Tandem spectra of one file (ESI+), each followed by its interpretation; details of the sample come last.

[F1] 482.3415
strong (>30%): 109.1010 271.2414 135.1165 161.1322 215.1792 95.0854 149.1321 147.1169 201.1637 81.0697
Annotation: Ion C27H48NO6+, likely [M+NH4]+ of C27H44O6; structure open. Likely class: Prenol lipids. Eluted at 9.7 min.
Peak assignments: 271.2414 C20H31+ | 215.1792 C16H23+ | 201.1637 C15H21+ | 161.1322 C12H17+ | 149.1321 C11H17+ | 147.1169 C11H15+ | 135.1165 C10H15+ | 109.1010 C8H13+ | 95.0854 C7H11+ | 81.0697 C6H9+

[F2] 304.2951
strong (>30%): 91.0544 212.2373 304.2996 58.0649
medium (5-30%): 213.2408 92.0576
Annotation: [M]+ of C21H38N: Benzododecinium, CCCCCCCCCCCC[N+](C)(C)Cc1ccccc1, or an isomer much like it. Likely class: Benzene and substituted derivatives. Eluted at 8.1 min.
Possible structures for C21H38N [M]+ (probability): Benzododecinium, CCCCCCCCCCCC[N+](C)(C)Cc1ccccc1, p=0.96 | not listed, p=0.04
Peak assignments: 304.2996 C21H38N+ (precursor) | 212.2373 C14H30N+ (C7H8 lost) | 91.0544 C7H7+ | 58.0649 C3H8N+

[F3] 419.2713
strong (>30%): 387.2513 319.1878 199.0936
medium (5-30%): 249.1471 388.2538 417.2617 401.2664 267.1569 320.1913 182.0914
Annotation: Ion C23H40NaO5+, likely [M+Na]+ of C23H40O5; structure open. Another ion of the same compound would help confirm this. Eluted at 8.7 min.
Peak assignments: 401.2664 C23H38NaO4+ (H2O lost) | 387.2513 C22H36NaO4+ (CH4O lost) | 319.1878 C17H28NaO4+ | 267.1569 C13H24NaO4+ | 249.1471 C13H22NaO3+ | 199.0936 C8H16NaO4+

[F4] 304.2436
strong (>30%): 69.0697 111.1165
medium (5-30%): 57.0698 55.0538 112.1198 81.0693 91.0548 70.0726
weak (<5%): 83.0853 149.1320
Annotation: Ion C16H34NO4+, likely [M+NH4]+ of C16H30O4; structure open. Eluted at 9.7 min.
Possible structures for C16H30O4 [M+NH4]+ (probability): 2,2,4-Trimethyl-1,3-pentadienol diisobutyrate, CC(C)C(=O)OCC(C)(C)C(OC(=O)C(C)C)C(C)C, p=0.30 | dipropan-2-yl 2-(2-methylpropyl)-2-propan-2-ylpropanedioate, CC(C)CC(C(=O)OC(C)C)(C(=O)OC(C)C)C(C)C, p=0.06 | 2,4,4-trimethylpentane-1,3-diyl bis(2-methylpropanoate), CC(C)C(=O)OCC(C)C(OC(=O)C(C)C)C(C)(C)C, p=0.05 | not listed, p=0.59
Peak assignments: 111.1165 C8H15+ | 91.0548 C7H7+ | 83.0853 C6H11+ | 81.0693 C6H9+ | 69.0697 C5H9+ | 57.0698 C4H9+ | 55.0538 C4H7+

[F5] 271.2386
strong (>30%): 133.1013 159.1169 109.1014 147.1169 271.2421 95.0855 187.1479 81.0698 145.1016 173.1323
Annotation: Composition C20H31+; not identified further. Eluted at 8.4 min.
Peak assignments: 271.2421 C20H31+ (precursor) | 187.1479 C14H19+ (C6H12 lost) | 173.1323 C13H17+ (C7H14 lost) | 159.1169 C12H15+ | 147.1169 C11H15+ | 145.1016 C11H13+ | 133.1013 C10H13+ | 109.1014 C8H13+ | 95.0855 C7H11+ | 81.0698 C6H9+

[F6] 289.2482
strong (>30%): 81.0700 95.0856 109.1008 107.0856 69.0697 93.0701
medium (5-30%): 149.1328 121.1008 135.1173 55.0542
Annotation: Composition C20H33O+; not identified further. Eluted at 8.6 min.
Peak assignments: 149.1328 C11H17+ | 135.1173 C10H15+ | 121.1008 C9H13+ | 109.1008 C8H13+ | 107.0856 C8H11+ | 95.0856 C7H11+ | 93.0701 C7H9+ | 81.0700 C6H9+ | 69.0697 C5H9+ | 55.0542 C4H7+

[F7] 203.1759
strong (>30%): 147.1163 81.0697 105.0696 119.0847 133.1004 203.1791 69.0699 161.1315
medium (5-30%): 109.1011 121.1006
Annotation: Composition C15H23+; not identified further. Eluted at 8.9 min.
Peak assignments: 203.1791 C15H23+ (precursor) | 147.1163 C11H15+ (C4H8 lost) | 133.1004 C10H13+ (C5H10 lost) | 121.1006 C9H13+ (C6H10 lost) | 119.0847 C9H11+ (C6H12 lost) | 109.1011 C8H13+ (C7H10 lost) | 105.0696 C8H9+ (C7H14 lost) | 81.0697 C6H9+ | 69.0699 C5H9+

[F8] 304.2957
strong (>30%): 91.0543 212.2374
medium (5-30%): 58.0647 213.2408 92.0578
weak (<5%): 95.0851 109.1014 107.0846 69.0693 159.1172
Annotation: [M]+ of C21H38N: Benzododecinium, CCCCCCCCCCCC[N+](C)(C)Cc1ccccc1, or an isomer much like it. Likely class: Benzene and substituted derivatives. Eluted at 8.0 min.
Possible structures for C21H38N [M]+ (probability): Benzododecinium, CCCCCCCCCCCC[N+](C)(C)Cc1ccccc1, p=0.94 | not listed, p=0.06
Peak assignments: 212.2374 C14H30N+ (C7H8 lost) | 91.0543 C7H7+ | 58.0647 C3H8N+

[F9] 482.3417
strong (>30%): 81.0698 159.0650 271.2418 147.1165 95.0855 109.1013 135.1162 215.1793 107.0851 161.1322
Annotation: Ion C27H48NO6+, likely [M+NH4]+ of C27H44O6; structure open. Likely class: Prenol lipids. Eluted at 9.8 min.
Peak assignments: 271.2418 C20H31+ | 215.1793 C16H23+ | 161.1322 C12H17+ | 159.0650 C7H11O4+ | 147.1165 C11H15+ | 135.1162 C10H15+ | 109.1013 C8H13+ | 107.0851 C8H11+ | 95.0855 C7H11+ | 81.0698 C6H9+

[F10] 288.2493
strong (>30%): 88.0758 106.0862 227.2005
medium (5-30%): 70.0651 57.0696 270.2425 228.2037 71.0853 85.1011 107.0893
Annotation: [M+H]+ of C16H33NO3: Lauryl diethanolamide, CCCCCCCCCCCC(=O)N(CCO)CCO, or an isomer much like it. Likely class: Fatty Acyls. Eluted at 8.3 min.
Possible structures for C16H33NO3 [M+H]+ (probability): Lauryl diethanolamide, CCCCCCCCCCCC(=O)N(CCO)CCO, p=0.15 | not listed, p=0.85
Peak assignments: 270.2425 C16H32NO2+ (H2O lost) | 227.2005 C14H27O2+ (C2H7NO lost) | 106.0862 C4H12NO2+ | 88.0758 C4H10NO+ | 85.1011 C6H13+ | 71.0853 C5H11+ | 70.0651 C4H8N+ | 57.0696 C4H9+

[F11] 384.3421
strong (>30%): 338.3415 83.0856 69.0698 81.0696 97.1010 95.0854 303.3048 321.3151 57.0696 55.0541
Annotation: Ion C23H46NO3+, likely [M+H]+ of C23H45NO3; structure open. Eluted at 10.5 min.
Peak assignments: 338.3415 C22H44NO+ (CH2O2 lost) | 321.3151 C22H41O+ (CH5NO2 lost) | 303.3048 C22H39+ (CH7NO3 lost) | 97.1010 C7H13+ | 95.0854 C7H11+ | 83.0856 C6H11+ | 81.0696 C6H9+ | 69.0698 C5H9+ | 57.0696 C4H9+ | 55.0541 C4H7+

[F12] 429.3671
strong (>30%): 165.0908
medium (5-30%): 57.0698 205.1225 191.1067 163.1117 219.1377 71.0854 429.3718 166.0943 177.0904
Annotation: Composition C29H49O2+; not identified further. Likely class: Prenol lipids. Eluted at 11.5 min.
Possible structures (probability): Cc1c(C)c2c(c(C)c1O)C=CC(C)(CCCC(C)CCCC(C)CCCC(C)C)O2 as [M+H]+, p=0.12 | Tocopherylquinone, CC1=C(C)C(=O)C(CCC(C)(O)CCCC(C)CCCC(C)CCCC(C)C)=C(C)C1=O as [M+H-H2O]+, p=0.09 | Cc1c(C)c2c(c(C)c1O)CCC(C)(CCCC(C)CCCC(C)CCCC(C)(C)O)O2 as [M+H-H2O]+, p=0.04 | 13-hydroxy-alpha-tocopherol, Cc1c(C)c2c(c(C)c1O)CCC(C)(CCCC(C)CCCC(C)CCCC(C)CO)O2 as [M+H-H2O]+, p=0.03 | not listed, p=0.72
Peak assignments: 429.3718 C29H49O2+ (precursor) | 219.1377 C14H19O2+ | 205.1225 C13H17O2+ | 191.1067 C12H15O2+ | 177.0904 C11H13O2+ | 165.0908 C10H13O2+ | 163.1117 C11H15O+ | 71.0854 C5H11+ | 57.0698 C4H9+

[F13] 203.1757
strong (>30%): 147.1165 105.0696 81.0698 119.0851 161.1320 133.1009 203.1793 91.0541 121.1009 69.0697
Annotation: Composition C15H23+; not identified further. Eluted at 8.8 min.
Peak assignments: 203.1793 C15H23+ (precursor) | 161.1320 C12H17+ (C3H6 lost) | 147.1165 C11H15+ (C4H8 lost) | 133.1009 C10H13+ (C5H10 lost) | 121.1009 C9H13+ (C6H10 lost) | 119.0851 C9H11+ (C6H12 lost) | 105.0696 C8H9+ (C7H14 lost) | 91.0541 C7H7+ | 81.0698 C6H9+ | 69.0697 C5H9+

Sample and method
Organism or sample type: Taonia atomaria
Mass spectrometer: LCMS q-TOF
Material: thallus surface
Extract: methanol surface dip (5 s)
Dataset: Taonia atomaria intrathallE project LCMS pos
Repository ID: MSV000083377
